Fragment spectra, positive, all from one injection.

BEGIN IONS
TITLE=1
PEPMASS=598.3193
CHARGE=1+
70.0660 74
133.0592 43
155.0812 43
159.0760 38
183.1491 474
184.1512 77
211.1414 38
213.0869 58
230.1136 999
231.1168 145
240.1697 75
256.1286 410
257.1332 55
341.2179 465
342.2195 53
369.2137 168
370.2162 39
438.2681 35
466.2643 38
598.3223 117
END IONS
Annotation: Ion C26H44N7O9+, likely [M+H]+ of C26H43N7O9; structure open. Likely class: Polypeptides. It comes off at 3.0 min.
Ranked candidates for C26H43N7O9 [M+H]+: 0.15 CCC(C)C(NC(=O)C1CCCN1C(=O)CNC(=O)C(N)C(C)O)C(=O)N1CCCC1C(=O)NC(CC(N)=O)C(=O)O (in silico) | 0.85 other
Fragment ions: 70.0660 C4H8N+ | 155.0812 C7H11N2O2+ | 183.1491 C10H19N2O+ | 213.0869 C9H13N2O4+ | 240.1697 C12H22N3O2+ | 256.1286 C11H18N3O4+ | 369.2137 C17H29N4O5+ | 598.3223 C26H44N7O9+ precursor

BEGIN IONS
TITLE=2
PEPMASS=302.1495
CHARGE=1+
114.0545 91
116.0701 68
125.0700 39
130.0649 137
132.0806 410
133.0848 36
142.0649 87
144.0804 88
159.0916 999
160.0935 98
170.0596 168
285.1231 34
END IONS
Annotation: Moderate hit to trp-pro, NC(Cc1c[nH]c2ccccc12)C(=O)N1CCCC1C(=O)O; C16H19N3O3 as [M+H]+. The formula is firmer than the structure. Class: Organic acids and derivatives > Carboxylic acids and derivatives. It comes off at 3.3 min.
Fragment ions: 132.0806 C9H10N+ (loss of C7H10N2O3) | 144.0804 C10H10N+ (loss of C6H10N2O3) | 159.0916 C10H11N2+ (loss of C6H9NO3) | 170.0596 C11H8NO+ (loss of C5H12N2O2) | 285.1231 C16H17N2O3+ (loss of NH3)

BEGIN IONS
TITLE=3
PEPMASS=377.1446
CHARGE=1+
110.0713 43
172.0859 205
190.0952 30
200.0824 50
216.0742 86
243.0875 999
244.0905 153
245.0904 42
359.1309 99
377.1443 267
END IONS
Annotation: Tentative: Riboflavin (C17H20N4O6, [M+H]+), Cc1cc2nc3c(O)nc(=O)nc-3n(CC(O)C(O)C(O)CO)c2cc1C, or a close isomer. Belongs to Organoheterocyclic compounds / Pteridines and derivatives. It comes off at 3.3 min.
Fragment ions: 172.0859 C10H10N3+ | 200.0824 C11H10N3O+ (loss of C6H11NO5) | 243.0875 C12H11N4O2+ (loss of C5H10O4) | 377.1443 C17H21N4O6+ precursor

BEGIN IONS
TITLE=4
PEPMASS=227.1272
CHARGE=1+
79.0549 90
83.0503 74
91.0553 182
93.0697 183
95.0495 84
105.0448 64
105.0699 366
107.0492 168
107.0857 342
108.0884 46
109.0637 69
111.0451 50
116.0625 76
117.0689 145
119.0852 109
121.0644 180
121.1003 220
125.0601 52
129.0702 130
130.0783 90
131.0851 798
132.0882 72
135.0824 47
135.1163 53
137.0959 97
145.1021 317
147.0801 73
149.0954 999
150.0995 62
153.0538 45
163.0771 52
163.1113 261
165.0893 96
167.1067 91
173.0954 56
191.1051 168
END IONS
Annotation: 12-hydroxyjasmonic acid, C12H18O4, [M+H]+, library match (level 2). SMILES O=C(O)CC1CCC(=O)C1CC=CCCO. Belongs to Lipids and lipid-like molecules > Fatty Acyls. It comes off at 3.3 min.
Fragment ions: 79.0549 C6H7+ (loss of C6H12O4) | 93.0697 C7H9+ (loss of C5H10O4) | 95.0495 C6H7O+ (loss of C6H12O3) | 105.0699 C8H9+ (loss of C4H10O4) | 107.0492 C7H7O+ (loss of C5H12O3) | 107.0857 C8H11+ (loss of C4H8O4) | 109.0637 C7H9O+ (loss of C5H10O3) | 117.0689 C9H9+ (loss of C3H10O4) | 119.0852 C9H11+ (loss of C3H8O4) | 121.0644 C8H9O+ (loss of C4H10O3) | 121.1003 C9H13+ (loss of C3H6O4) | 125.0601 C7H9O2+ (loss of C5H10O2) | 129.0702 C10H9+ (loss of C2H10O4) | 131.0851 C10H11+ (loss of C2H8O4) | 135.1163 C10H15+ (loss of C2H4O4) | 137.0959 C9H13O+ (loss of C3H6O3) | 147.0801 C10H11O+ (loss of C2H8O3) | 149.0954 C10H13O+ (loss of C2H6O3) | 153.0538 C8H9O3+ (loss of C4H10O) | 163.1113 C11H15O+ (loss of CH2O2 + H2O) | 167.1067 C10H15O2+ (loss of C2H4O2) | 173.0954 C12H13O+ (loss of 3 H2O)

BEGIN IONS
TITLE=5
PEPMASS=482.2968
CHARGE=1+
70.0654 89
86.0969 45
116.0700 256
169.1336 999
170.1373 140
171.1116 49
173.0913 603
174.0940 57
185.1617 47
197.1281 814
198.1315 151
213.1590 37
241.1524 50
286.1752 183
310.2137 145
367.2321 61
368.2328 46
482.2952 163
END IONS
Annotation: Ion C23H40N5O6+, likely [M+H]+ of C23H39N5O6; structure open. Likely class: Polypeptides. It comes off at 3.4 min.
Ranked candidates for C23H39N5O6 [M+H]+: 0.15 CC(C)CC(NC(=O)C(NC(=O)C1CCCN1)C(C)C)C(=O)NCC(=O)N1CCCC1C(=O)O (in silico) | 0.85 other
Fragment ions: 70.0654 C4H8N+ | 86.0969 C5H12N+ | 116.0700 C5H10NO2+ | 169.1336 C9H17N2O+ | 173.0913 C7H13N2O3+ | 197.1281 C10H17N2O2+ | 286.1752 C13H24N3O4+ (loss of C10H16N2O2) | 310.2137 C18H30O4+• | 367.2321 C18H31N4O4+ (loss of C5H9NO2) | 368.2328 C22H30N3O2+ (loss of CH10N2O4) | 482.2952 C23H40N5O6+ precursor

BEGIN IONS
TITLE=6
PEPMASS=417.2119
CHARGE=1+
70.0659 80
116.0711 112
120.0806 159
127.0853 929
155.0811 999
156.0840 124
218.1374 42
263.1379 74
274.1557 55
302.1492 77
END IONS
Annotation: Ion C21H29N4O5+, likely [M+H]+ of C21H28N4O5; structure open. Likely class: Polypeptides. It comes off at 3.6 min.
Ranked candidates for C21H28N4O5 [M+H]+: 0.21 NCC(=O)N1CCCC1C(=O)NC(Cc1ccccc1)C(=O)N1CCCC1C(=O)O (in silico) | 0.79 other
Fragment ions: 70.0659 C4H8N+ | 116.0711 C5H10NO2+ | 120.0806 C8H10N+ | 155.0811 C7H11N2O2+ | 263.1379 C14H19N2O3+ (loss of C7H10N2O2) | 302.1492 C16H20N3O3+ (loss of C5H9NO2)

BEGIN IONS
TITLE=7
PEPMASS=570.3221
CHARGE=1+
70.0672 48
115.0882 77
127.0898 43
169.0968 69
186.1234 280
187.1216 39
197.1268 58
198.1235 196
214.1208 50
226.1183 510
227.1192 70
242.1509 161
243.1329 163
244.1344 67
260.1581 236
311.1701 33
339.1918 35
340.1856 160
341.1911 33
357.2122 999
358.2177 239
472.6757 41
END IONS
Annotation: Ion C25H44N7O8+, likely [M+H]+ of C25H43N7O8; structure open. It comes off at 3.6 min.
Ranked candidates for C25H43N7O8 [M+H]+: 0.11 CC(C)CC(NC(=O)C(CCC(N)=O)NC(=O)C1CCCN1C(=O)C(NC(=O)C(N)CC(N)=O)C(C)C)C(=O)O (in silico) | 0.08 CCC(C)C(NC(=O)C(CCC(N)=O)NC(=O)C1CCCN1C(=O)C(NC(=O)C(N)CC(N)=O)C(C)C)C(=O)O (in silico) | 0.81 other
Fragment ions: 169.0968 C8H13N2O2+ | 186.1234 C8H16N3O2+ | 198.1235 C9H16N3O2+ | 226.1183 C10H16N3O3+ | 243.1329 C11H19N2O4+ | 340.1856 C16H26N3O5+ | 357.2122 C16H29N4O5+

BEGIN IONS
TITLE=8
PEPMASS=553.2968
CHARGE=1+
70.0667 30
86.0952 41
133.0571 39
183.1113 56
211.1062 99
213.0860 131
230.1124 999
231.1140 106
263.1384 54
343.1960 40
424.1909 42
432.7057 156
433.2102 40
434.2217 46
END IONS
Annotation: The ion is C25H41N6O8+. Another ion of the same compound would help confirm this. It comes off at 3.6 min.
Fragment ions: 213.0860 C9H13N2O4+ | 230.1124 C9H16N3O4+ | 263.1384 C14H19N2O3+ | 343.1960 C15H27N4O5+

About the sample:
Source given for the study: food fermentation metagenome
Instrument: maXis
Preparation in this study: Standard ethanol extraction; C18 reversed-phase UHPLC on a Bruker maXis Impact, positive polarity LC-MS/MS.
Sample metadata: material: manchego cheese; food category: Cheese_sheep_hard; extract: ethanol; method: C18 RP-UHPLC, positive, maXis Impact
Dataset: GFOP - Food - Plate7 cheese
